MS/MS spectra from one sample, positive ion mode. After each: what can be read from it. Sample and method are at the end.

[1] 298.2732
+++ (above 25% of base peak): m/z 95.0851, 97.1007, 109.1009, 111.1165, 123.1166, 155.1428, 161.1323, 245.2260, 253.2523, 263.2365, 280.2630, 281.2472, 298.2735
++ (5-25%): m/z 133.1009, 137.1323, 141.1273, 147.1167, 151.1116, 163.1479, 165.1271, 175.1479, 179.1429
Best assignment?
The ion is C18H36NO2+. Estimated probability 1.00. Observed at 6.9 min.
Peak assignments: 95.0851 = C7H11+; 97.1007 = C7H13+; 109.1009 = C8H13+; 111.1165 = C8H15+; 123.1166 = C9H15+; 133.1009 = C10H13+; 137.1323 = C10H17+; 141.1273 = C9H17O+; 147.1167 = C11H15+; 151.1116 = C10H15O+; 155.1428 = C10H19O+; 161.1323 = C12H17+; 163.1479 = C12H19+; 245.2260 = C18H29+ loss of 2 H2O + NH3; 253.2523 = C17H33O+ loss of CH3NO; 263.2365 = C18H31O+ loss of H2O + NH3; 280.2630 = C18H34NO+ loss of H2O; 281.2472 = C18H33O2+ loss of NH3; 298.2735 = C18H36NO2+ (precursor)
Possible structures for C18H35NO2 [M+H]+ (probability): CCCCCCCCCC(=O)CCCCCCCC(N)=O (in silico): 0.13; 10-oxooctadecanamide, CCCCCCCCC(=O)CCCCCCCCC(N)=O: 0.03; something else: 0.84

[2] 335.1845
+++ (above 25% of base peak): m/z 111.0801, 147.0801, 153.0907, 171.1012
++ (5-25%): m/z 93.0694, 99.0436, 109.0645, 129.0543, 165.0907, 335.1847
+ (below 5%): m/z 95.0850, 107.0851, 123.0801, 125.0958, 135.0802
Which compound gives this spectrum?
Ion formula probably C19H27O5+. Estimated probability 0.52. Observed at 7.2 min.
Peak assignments: 93.0694 = C7H9+; 99.0436 = C5H7O2+; 109.0645 = C7H9O+; 111.0801 = C7H11O+; 125.0958 = C8H13O+; 129.0543 = C6H9O3+; 147.0801 = C10H11O+; 153.0907 = C9H13O2+; 165.0907 = C10H13O2+; 171.1012 = C9H15O3+; 335.1847 = C19H27O5+ (precursor)

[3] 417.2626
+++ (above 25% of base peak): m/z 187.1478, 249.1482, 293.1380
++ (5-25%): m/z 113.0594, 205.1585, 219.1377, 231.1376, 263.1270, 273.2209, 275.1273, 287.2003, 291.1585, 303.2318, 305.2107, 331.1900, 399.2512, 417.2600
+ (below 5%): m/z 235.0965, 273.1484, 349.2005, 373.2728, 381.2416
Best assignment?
The ion is C25H37O5+. Estimated probability 0.99. Observed at 6.9 min.
Peak assignments: 113.0594 = C6H9O2+; 187.1478 = C14H19+; 205.1585 = C14H21O+; 219.1377 = C14H19O2+; 231.1376 = C15H19O2+; 249.1482 = C15H21O3+; 263.1270 = C15H19O4+; 273.2209 = C19H29O+; 275.1273 = C16H19O4+; 287.2003 = C19H27O2+; 291.1585 = C17H23O4+; 293.1380 = C16H21O5+; 303.2318 = C20H31O2+; 305.2107 = C19H29O3+; 331.1900 = C20H27O4+ loss of C5H10O; 399.2512 = C25H35O4+ loss of H2O; 417.2600 = C25H37O5+ (precursor)

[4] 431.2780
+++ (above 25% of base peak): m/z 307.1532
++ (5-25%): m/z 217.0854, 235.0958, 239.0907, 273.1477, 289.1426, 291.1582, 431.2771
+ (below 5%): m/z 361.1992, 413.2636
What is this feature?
C26H39O5+; most likely C26H38O5 as [M+H]+. No structure assigned. Estimated probability 0.96. Observed at 7.1 min.
Peak assignments: 217.0854 = C13H13O3+; 235.0958 = C13H15O4+; 239.0907 = C12H15O5+; 273.1477 = C17H21O3+; 289.1426 = C17H21O4+; 291.1582 = C17H23O4+; 307.1532 = C17H23O5+; 431.2771 = C26H39O5+ (precursor)
Possible structures for C26H38O5 [M+H]+ (probability): Lupulone C, CC(C)=CCC1(CC=C(C)C)C(=O)C(C(=O)CC(C)C)=C2OC(C(C)(C)O)CC2=C1O: 0.19; CC(C)=CCC1=C2OC(C(C)(C)O)CC2(CC=C(C)C)C(=O)C(C(=O)CC(C)C)=C1O: 0.06; CCC(C)C(=O)C1=C(O)C(CC=C(C)C)=C2OC(C(C)(C)O)CC2(CC=C(C)C)C1=O (in silico): 0.04; CCC(C)C(=O)C1=C2OC(C(C)(C)O)CC2=C(O)C(CC=C(C)C)(CC=C(C)C)C1=O: 0.03; something else: 0.68

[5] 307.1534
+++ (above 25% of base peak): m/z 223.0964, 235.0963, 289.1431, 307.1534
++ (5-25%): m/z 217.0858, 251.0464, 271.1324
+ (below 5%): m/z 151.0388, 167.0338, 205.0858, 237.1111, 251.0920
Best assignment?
The ion is C17H23O5+. Estimated probability 1.00. Observed at 6.8 min.
Peak assignments: 167.0338 = C8H7O4+; 205.0858 = C12H13O3+; 217.0858 = C13H13O3+ loss of C4H10O2; 223.0964 = C12H15O4+ loss of C5H8O; 235.0963 = C13H15O4+ loss of C4H8O; 271.1324 = C17H19O3+ loss of 2 H2O; 289.1431 = C17H21O4+ loss of H2O; 307.1534 = C17H23O5+ (precursor)

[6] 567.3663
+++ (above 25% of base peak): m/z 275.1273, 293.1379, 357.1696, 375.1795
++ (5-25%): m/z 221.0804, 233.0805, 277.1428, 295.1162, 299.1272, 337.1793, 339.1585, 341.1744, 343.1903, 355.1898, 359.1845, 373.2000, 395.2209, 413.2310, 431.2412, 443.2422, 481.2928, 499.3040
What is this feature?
The ion is C35H51O6+. Estimated probability 0.96. Observed at 6.9 min.
Peak assignments: 221.0804 = C12H13O4+; 233.0805 = C13H13O4+; 275.1273 = C16H19O4+; 277.1428 = C16H21O4+; 293.1379 = C16H21O5+; 295.1162 = C15H19O6+; 299.1272 = C18H19O4+; 337.1793 = C22H25O3+; 339.1585 = C21H23O4+; 341.1744 = C21H25O4+; 343.1903 = C21H27O4+; 355.1898 = C22H27O4+; 357.1696 = C21H25O5+; 359.1845 = C21H27O5+; 373.2000 = C22H29O5+; 375.1795 = C21H27O6+; 395.2209 = C25H31O4+; 413.2310 = C25H33O5+; 431.2412 = C25H35O6+; 443.2422 = C26H35O6+; 481.2928 = C30H41O5+ loss of C5H10O; 499.3040 = C30H43O6+ loss of C5H8

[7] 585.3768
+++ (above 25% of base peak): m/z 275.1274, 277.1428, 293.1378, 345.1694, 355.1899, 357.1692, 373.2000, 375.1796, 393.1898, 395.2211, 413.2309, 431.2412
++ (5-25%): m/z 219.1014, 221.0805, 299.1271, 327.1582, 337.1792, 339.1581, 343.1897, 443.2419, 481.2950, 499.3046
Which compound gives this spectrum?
C35H53O7+; most likely C35H52O7 as [M+H]+. No structure assigned. Estimated probability 0.92. Observed at 7.1 min.
Peak assignments: 219.1014 = C13H15O3+; 221.0805 = C12H13O4+; 275.1274 = C16H19O4+; 277.1428 = C16H21O4+; 293.1378 = C16H21O5+; 299.1271 = C18H19O4+; 327.1582 = C20H23O4+; 337.1792 = C22H25O3+; 339.1581 = C21H23O4+; 343.1897 = C21H27O4+; 345.1694 = C20H25O5+; 355.1899 = C22H27O4+; 357.1692 = C21H25O5+; 373.2000 = C22H29O5+; 375.1796 = C21H27O6+; 393.1898 = C21H29O7+; 395.2211 = C25H31O4+; 413.2309 = C25H33O5+; 431.2412 = C25H35O6+; 443.2419 = C26H35O6+; 481.2950 = C30H41O5+; 499.3046 = C30H43O6+ loss of C5H10O

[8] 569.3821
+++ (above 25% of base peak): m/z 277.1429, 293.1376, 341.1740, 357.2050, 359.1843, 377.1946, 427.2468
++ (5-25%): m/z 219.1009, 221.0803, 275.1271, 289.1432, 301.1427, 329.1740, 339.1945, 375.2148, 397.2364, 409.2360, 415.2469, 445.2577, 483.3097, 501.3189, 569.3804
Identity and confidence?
C35H53O6+; most likely C35H52O6 as [M+H]+. No structure assigned. Estimated probability 0.92. Observed at 7.0 min.
Peak assignments: 219.1009 = C13H15O3+; 221.0803 = C12H13O4+; 275.1271 = C16H19O4+; 277.1429 = C16H21O4+; 289.1432 = C17H21O4+; 293.1376 = C16H21O5+; 301.1427 = C18H21O4+; 329.1740 = C20H25O4+; 339.1945 = C22H27O3+; 341.1740 = C21H25O4+; 357.2050 = C22H29O4+; 359.1843 = C21H27O5+; 375.2148 = C22H31O5+; 377.1946 = C21H29O6+; 397.2364 = C25H33O4+; 409.2360 = C26H33O4+; 415.2469 = C25H35O5+; 427.2468 = C26H35O5+; 445.2577 = C26H37O6+; 483.3097 = C30H43O5+ loss of C5H10O; 501.3189 = C30H45O6+ loss of C5H8; 569.3804 = C35H53O6+ (precursor)

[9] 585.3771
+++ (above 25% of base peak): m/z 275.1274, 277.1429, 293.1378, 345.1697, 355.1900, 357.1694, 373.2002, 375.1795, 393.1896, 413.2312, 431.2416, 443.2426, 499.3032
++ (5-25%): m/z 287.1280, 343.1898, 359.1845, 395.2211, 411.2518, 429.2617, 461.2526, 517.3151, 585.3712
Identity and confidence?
C35H53O7+; most likely C35H52O7 as [M+H]+. No structure assigned. Estimated probability 0.93. Observed at 6.9 min.
Peak assignments: 275.1274 = C16H19O4+; 277.1429 = C16H21O4+; 287.1280 = C17H19O4+; 293.1378 = C16H21O5+; 343.1898 = C21H27O4+; 345.1697 = C20H25O5+; 355.1900 = C22H27O4+; 357.1694 = C21H25O5+; 359.1845 = C21H27O5+; 373.2002 = C22H29O5+; 375.1795 = C21H27O6+; 393.1896 = C21H29O7+; 395.2211 = C25H31O4+; 411.2518 = C26H35O4+; 413.2312 = C25H33O5+; 429.2617 = C26H37O5+; 431.2416 = C25H35O6+; 443.2426 = C26H35O6+; 461.2526 = C26H37O7+; 499.3032 = C30H43O6+ loss of C5H10O; 517.3151 = C30H45O7+ loss of C5H8; 585.3712 = C35H53O7+ (precursor)

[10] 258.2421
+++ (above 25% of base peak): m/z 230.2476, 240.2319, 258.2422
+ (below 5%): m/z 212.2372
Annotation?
C15H32NO2+; most likely C15H31NO2 as [M+H]+. No structure assigned. Estimated probability 0.95. Observed at 6.8 min.
Peak assignments: 230.2476 = C14H32NO+ loss of CO; 240.2319 = C15H30NO+ loss of H2O; 258.2422 = C15H32NO2+ (precursor)

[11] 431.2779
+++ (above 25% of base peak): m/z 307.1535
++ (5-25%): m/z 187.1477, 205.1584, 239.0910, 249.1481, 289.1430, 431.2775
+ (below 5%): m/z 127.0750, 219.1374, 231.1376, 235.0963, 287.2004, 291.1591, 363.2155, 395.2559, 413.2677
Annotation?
The ion is C26H39O5+. Estimated probability 0.99. Observed at 7.2 min.
Peak assignments: 187.1477 = C14H19+; 205.1584 = C14H21O+; 235.0963 = C13H15O4+; 239.0910 = C12H15O5+; 249.1481 = C15H21O3+; 289.1430 = C17H21O4+; 307.1535 = C17H23O5+; 431.2775 = C26H39O5+ (precursor)

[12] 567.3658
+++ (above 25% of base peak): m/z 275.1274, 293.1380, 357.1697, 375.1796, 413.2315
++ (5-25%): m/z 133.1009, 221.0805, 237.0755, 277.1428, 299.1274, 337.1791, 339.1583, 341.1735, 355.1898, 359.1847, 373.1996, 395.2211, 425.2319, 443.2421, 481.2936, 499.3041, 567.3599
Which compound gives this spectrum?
The ion is C35H51O6+. Estimated probability 0.96. Observed at 7.1 min.
Peak assignments: 133.1009 = C10H13+; 221.0805 = C12H13O4+; 237.0755 = C12H13O5+; 275.1274 = C16H19O4+; 277.1428 = C16H21O4+; 293.1380 = C16H21O5+; 299.1274 = C18H19O4+; 337.1791 = C22H25O3+; 339.1583 = C21H23O4+; 341.1735 = C21H25O4+; 355.1898 = C22H27O4+; 357.1697 = C21H25O5+; 359.1847 = C21H27O5+; 373.1996 = C22H29O5+; 375.1796 = C21H27O6+; 395.2211 = C25H31O4+; 413.2315 = C25H33O5+; 425.2319 = C26H33O5+; 443.2421 = C26H35O6+; 481.2936 = C30H41O5+ loss of C5H10O; 499.3041 = C30H43O6+ loss of C5H8; 567.3599 = C35H51O6+ (precursor)

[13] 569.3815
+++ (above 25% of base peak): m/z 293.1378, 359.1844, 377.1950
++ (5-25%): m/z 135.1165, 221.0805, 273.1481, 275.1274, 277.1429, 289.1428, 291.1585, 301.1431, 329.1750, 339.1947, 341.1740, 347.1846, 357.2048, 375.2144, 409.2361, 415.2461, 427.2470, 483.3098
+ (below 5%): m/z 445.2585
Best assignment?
C35H53O6+; most likely C35H52O6 as [M+H]+. No structure assigned. Estimated probability 0.95. Observed at 7.3 min.
Peak assignments: 135.1165 = C10H15+; 221.0805 = C12H13O4+; 273.1481 = C17H21O3+; 275.1274 = C16H19O4+; 277.1429 = C16H21O4+; 289.1428 = C17H21O4+; 291.1585 = C17H23O4+; 293.1378 = C16H21O5+; 301.1431 = C18H21O4+; 329.1750 = C20H25O4+; 339.1947 = C22H27O3+; 341.1740 = C21H25O4+; 347.1846 = C20H27O5+; 357.2048 = C22H29O4+; 359.1844 = C21H27O5+; 375.2144 = C22H31O5+; 377.1950 = C21H29O6+; 409.2361 = C26H33O4+; 415.2461 = C25H35O5+; 427.2470 = C26H35O5+; 445.2585 = C26H37O6+; 483.3098 = C30H43O5+ loss of C5H10O

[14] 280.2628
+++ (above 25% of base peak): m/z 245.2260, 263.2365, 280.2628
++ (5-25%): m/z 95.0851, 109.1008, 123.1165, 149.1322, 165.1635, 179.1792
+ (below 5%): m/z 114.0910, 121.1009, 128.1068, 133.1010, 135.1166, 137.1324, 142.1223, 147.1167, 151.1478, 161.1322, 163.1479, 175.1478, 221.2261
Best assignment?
The ion is C18H34NO+. Likely class: Fatty Acyls. Estimated probability 1.00. Observed at 6.8 min.
Peak assignments: 95.0851 = C7H11+; 109.1008 = C8H13+; 114.0910 = C6H12NO+; 121.1009 = C9H13+; 123.1165 = C9H15+; 128.1068 = C7H14NO+; 133.1010 = C10H13+; 135.1166 = C10H15+; 137.1324 = C10H17+; 142.1223 = C8H16NO+; 147.1167 = C11H15+; 149.1322 = C11H17+; 151.1478 = C11H19+; 163.1479 = C12H19+; 165.1635 = C12H21+; 179.1792 = C13H23+; 221.2261 = C16H29+ loss of C2H5NO; 245.2260 = C18H29+ loss of H2O + NH3; 263.2365 = C18H31O+ loss of NH3; 280.2628 = C18H34NO+ (precursor)

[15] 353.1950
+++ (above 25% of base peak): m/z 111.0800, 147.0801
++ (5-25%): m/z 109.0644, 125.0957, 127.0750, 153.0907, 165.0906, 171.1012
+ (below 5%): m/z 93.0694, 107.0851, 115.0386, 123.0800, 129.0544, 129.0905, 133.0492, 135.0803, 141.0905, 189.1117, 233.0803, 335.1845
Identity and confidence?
The ion is C19H29O6+. Estimated probability 0.97. Observed at 7.1 min.
Peak assignments: 93.0694 = C7H9+; 109.0644 = C7H9O+; 111.0800 = C7H11O+; 125.0957 = C8H13O+; 127.0750 = C7H11O2+; 147.0801 = C10H11O+; 153.0907 = C9H13O2+; 165.0906 = C10H13O2+; 171.1012 = C9H15O3+

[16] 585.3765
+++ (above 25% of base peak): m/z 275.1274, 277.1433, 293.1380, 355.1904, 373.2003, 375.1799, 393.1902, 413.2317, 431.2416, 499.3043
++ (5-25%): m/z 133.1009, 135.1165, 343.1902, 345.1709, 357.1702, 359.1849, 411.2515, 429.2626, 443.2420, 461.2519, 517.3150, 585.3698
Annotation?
C35H53O7+; most likely C35H52O7 as [M+H]+. No structure assigned. Estimated probability 0.93. Observed at 7.3 min.
Peak assignments: 133.1009 = C10H13+; 135.1165 = C10H15+; 275.1274 = C16H19O4+; 277.1433 = C16H21O4+; 293.1380 = C16H21O5+; 343.1902 = C21H27O4+; 355.1904 = C22H27O4+; 357.1702 = C21H25O5+; 359.1849 = C21H27O5+; 373.2003 = C22H29O5+; 375.1799 = C21H27O6+; 393.1902 = C21H29O7+; 411.2515 = C26H35O4+; 413.2317 = C25H33O5+; 429.2626 = C26H37O5+; 431.2416 = C25H35O6+; 443.2420 = C26H35O6+; 461.2519 = C26H37O7+; 499.3043 = C30H43O6+ loss of C5H10O; 517.3150 = C30H45O7+ loss of C5H8; 585.3698 = C35H53O7+ (precursor)

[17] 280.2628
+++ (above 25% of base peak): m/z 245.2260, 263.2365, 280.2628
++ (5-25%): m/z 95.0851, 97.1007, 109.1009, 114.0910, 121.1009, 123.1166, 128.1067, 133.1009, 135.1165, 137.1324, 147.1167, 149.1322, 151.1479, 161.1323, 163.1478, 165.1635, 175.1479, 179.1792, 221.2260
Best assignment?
The ion is C18H34NO+. Estimated probability 1.00. Observed at 6.9 min.
Peak assignments: 95.0851 = C7H11+; 97.1007 = C7H13+; 109.1009 = C8H13+; 114.0910 = C6H12NO+; 121.1009 = C9H13+; 123.1166 = C9H15+; 128.1067 = C7H14NO+; 133.1009 = C10H13+; 135.1165 = C10H15+; 137.1324 = C10H17+; 147.1167 = C11H15+; 149.1322 = C11H17+; 151.1479 = C11H19+; 163.1478 = C12H19+; 165.1635 = C12H21+; 179.1792 = C13H23+; 221.2260 = C16H29+ loss of C2H5NO; 245.2260 = C18H29+ loss of H2O + NH3; 263.2365 = C18H31O+ loss of NH3; 280.2628 = C18H34NO+ (precursor)

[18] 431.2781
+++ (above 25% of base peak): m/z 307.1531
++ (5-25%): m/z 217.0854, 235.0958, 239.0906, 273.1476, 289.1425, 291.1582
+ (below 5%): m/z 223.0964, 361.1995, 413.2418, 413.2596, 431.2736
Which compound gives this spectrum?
C26H39O5+; most likely C26H38O5 as [M+H]+. No structure assigned. Estimated probability 0.96. Observed at 6.9 min.
Peak assignments: 217.0854 = C13H13O3+; 235.0958 = C13H15O4+; 239.0906 = C12H15O5+; 273.1476 = C17H21O3+; 289.1425 = C17H21O4+; 291.1582 = C17H23O4+; 307.1531 = C17H23O5+; 431.2736 = C26H39O5+ (precursor)
Possible structures for C26H38O5 [M+H]+ (probability): Lupulone C, CC(C)=CCC1(CC=C(C)C)C(=O)C(C(=O)CC(C)C)=C2OC(C(C)(C)O)CC2=C1O: 0.19; CC(C)=CCC1=C2OC(C(C)(C)O)CC2(CC=C(C)C)C(=O)C(C(=O)CC(C)C)=C1O: 0.06; CCC(C)C(=O)C1=C(O)C(CC=C(C)C)=C2OC(C(C)(C)O)CC2(CC=C(C)C)C1=O (in silico): 0.04; CCC(C)C(=O)C1=C2OC(C(C)(C)O)CC2=C(O)C(CC=C(C)C)(CC=C(C)C)C1=O: 0.03; something else: 0.68

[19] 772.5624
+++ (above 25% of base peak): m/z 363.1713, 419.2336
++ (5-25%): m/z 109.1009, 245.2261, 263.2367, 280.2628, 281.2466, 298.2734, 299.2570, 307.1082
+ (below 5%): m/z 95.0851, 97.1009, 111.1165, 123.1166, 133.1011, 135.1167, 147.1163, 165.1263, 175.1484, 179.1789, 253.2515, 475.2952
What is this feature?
Unknown. Observed at 7.0 min.

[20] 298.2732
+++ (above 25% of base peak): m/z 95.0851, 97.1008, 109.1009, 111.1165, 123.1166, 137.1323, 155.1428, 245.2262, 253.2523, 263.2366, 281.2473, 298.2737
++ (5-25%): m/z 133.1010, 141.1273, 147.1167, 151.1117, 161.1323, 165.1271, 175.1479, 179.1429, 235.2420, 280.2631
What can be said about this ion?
C18H36NO2+; most likely C18H35NO2 as [M+H]+. No structure assigned. Estimated probability 0.82. Observed at 6.8 min.
Peak assignments: 95.0851 = C7H11+; 97.1008 = C7H13+; 109.1009 = C8H13+; 111.1165 = C8H15+; 123.1166 = C9H15+; 133.1010 = C10H13+; 137.1323 = C10H17+; 141.1273 = C9H17O+; 147.1167 = C11H15+; 151.1117 = C10H15O+; 155.1428 = C10H19O+; 161.1323 = C12H17+; 235.2420 = C17H31+ loss of CH5NO2; 245.2262 = C18H29+ loss of 2 H2O + NH3; 253.2523 = C17H33O+ loss of CH3NO; 263.2366 = C18H31O+ loss of H2O + NH3; 280.2631 = C18H34NO+ loss of H2O; 281.2473 = C18H33O2+ loss of NH3; 298.2737 = C18H36NO2+ (precursor)
Possible structures for C18H35NO2 [M+H]+ (probability): CCCCCCCCCC(=O)CCCCCCCC(N)=O (in silico): 0.14; 9-aminooctadec-9-enoic acid, CCCCCCCCC=C(N)CCCCCCCC(=O)O: 0.04; 8-(3-octyloxiran-2-yl)octanamide, CCCCCCCCC1OC1CCCCCCCC(N)=O: 0.03; something else: 0.79

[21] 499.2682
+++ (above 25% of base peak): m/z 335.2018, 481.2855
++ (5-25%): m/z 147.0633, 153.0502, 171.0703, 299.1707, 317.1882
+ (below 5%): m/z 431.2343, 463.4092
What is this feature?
No annotation. Observed at 7.2 min.

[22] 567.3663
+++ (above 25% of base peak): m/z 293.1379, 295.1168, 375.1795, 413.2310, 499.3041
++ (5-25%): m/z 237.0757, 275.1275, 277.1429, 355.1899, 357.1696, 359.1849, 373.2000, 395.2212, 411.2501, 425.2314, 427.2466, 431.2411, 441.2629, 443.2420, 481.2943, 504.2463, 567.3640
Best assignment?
The ion is C35H51O6+. Estimated probability 0.96. Observed at 7.2 min.
Peak assignments: 237.0757 = C12H13O5+; 275.1275 = C16H19O4+; 277.1429 = C16H21O4+; 293.1379 = C16H21O5+; 295.1168 = C15H19O6+; 355.1899 = C22H27O4+; 357.1696 = C21H25O5+; 359.1849 = C21H27O5+; 373.2000 = C22H29O5+; 375.1795 = C21H27O6+; 395.2212 = C25H31O4+; 411.2501 = C26H35O4+; 413.2310 = C25H33O5+; 425.2314 = C26H33O5+; 427.2466 = C26H35O5+; 431.2411 = C25H35O6+; 441.2629 = C27H37O5+; 443.2420 = C26H35O6+; 481.2943 = C30H41O5+ loss of C5H10O; 499.3041 = C30H43O6+ loss of C5H8; 567.3640 = C35H51O6+ (precursor)

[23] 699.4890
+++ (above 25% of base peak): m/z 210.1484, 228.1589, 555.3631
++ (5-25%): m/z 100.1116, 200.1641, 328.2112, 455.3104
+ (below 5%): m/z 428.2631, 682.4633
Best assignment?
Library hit: Enniatin A; C36H63N3O9; [M+NH4]+; CCC(C)C1C(=O)OC(C(C)C)C(=O)N(C)C(C(C)CC)C(=O)OC(C(C)C)C(=O)N(C)C(C(C)CC)C(=O)OC(C(C)C)C(=O)N1C. Isomers are not excluded. Observed at 7.2 min.
Peak assignments: 100.1116 = C6H14N+; 200.1641 = C11H22NO2+; 210.1484 = C12H20NO2+; 228.1589 = C12H22NO3+; 328.2112 = C17H30NO5+; 428.2631 = C22H38NO7+; 455.3104 = C24H43N2O6+; 555.3631 = C29H51N2O8+; 682.4633 = C36H64N3O9+ loss of NH3

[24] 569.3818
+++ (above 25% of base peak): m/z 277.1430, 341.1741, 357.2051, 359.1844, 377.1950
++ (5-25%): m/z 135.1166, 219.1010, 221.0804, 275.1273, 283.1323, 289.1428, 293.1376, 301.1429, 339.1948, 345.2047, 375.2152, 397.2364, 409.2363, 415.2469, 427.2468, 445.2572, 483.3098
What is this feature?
C35H53O6+; most likely C35H52O6 as [M+H]+. No structure assigned. Estimated probability 0.92. Observed at 7.2 min.
Peak assignments: 135.1166 = C10H15+; 219.1010 = C13H15O3+; 221.0804 = C12H13O4+; 275.1273 = C16H19O4+; 277.1430 = C16H21O4+; 283.1323 = C18H19O3+; 289.1428 = C17H21O4+; 293.1376 = C16H21O5+; 301.1429 = C18H21O4+; 339.1948 = C22H27O3+; 341.1741 = C21H25O4+; 345.2047 = C21H29O4+; 357.2051 = C22H29O4+; 359.1844 = C21H27O5+; 375.2152 = C22H31O5+; 377.1950 = C21H29O6+; 397.2364 = C25H33O4+; 409.2363 = C26H33O4+; 415.2469 = C25H35O5+; 427.2468 = C26H35O5+; 445.2572 = C26H37O6+; 483.3098 = C30H43O5+ loss of C5H10O

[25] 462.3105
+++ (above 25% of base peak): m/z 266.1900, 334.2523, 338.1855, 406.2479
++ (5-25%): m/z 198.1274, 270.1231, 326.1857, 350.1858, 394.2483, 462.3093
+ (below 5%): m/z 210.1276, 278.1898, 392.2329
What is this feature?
Formula C29H39N3O2, ion [M+H]+. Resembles echinulin (C=CC(C)(C)c1[nH]c2c(CC=C(C)C)cc(CC=C(C)C)cc2c1CC1NC(=O)C(C)NC1=O) but not peak for peak; possibly an isomer. Observed at 6.9 min.
Peak assignments: 198.1274 = C14H16N+; 210.1276 = C15H16N+; 266.1900 = C19H24N+; 270.1231 = C15H16N3O2+; 278.1898 = C20H24N+; 326.1857 = C19H24N3O2+; 334.2523 = C24H32N+; 338.1855 = C20H24N3O2+; 350.1858 = C21H24N3O2+; 392.2329 = C24H30N3O2+ loss of C5H10; 394.2483 = C24H32N3O2+ loss of C5H8; 406.2479 = C25H32N3O2+ loss of C4H8; 462.3093 = C29H40N3O2+ (precursor)

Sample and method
Source given for the study: soil microbial community
Instrument: LTQ Orbitrap Velos Pro
Preparation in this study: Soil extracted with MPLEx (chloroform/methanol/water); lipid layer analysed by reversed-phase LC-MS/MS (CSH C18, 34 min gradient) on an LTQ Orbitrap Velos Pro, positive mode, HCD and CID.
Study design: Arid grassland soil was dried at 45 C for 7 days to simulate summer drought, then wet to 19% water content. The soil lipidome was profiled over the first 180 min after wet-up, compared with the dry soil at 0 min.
Time: 180 min after wet-up
Method: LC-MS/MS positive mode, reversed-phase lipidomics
Material: arid grassland soil
Treatment: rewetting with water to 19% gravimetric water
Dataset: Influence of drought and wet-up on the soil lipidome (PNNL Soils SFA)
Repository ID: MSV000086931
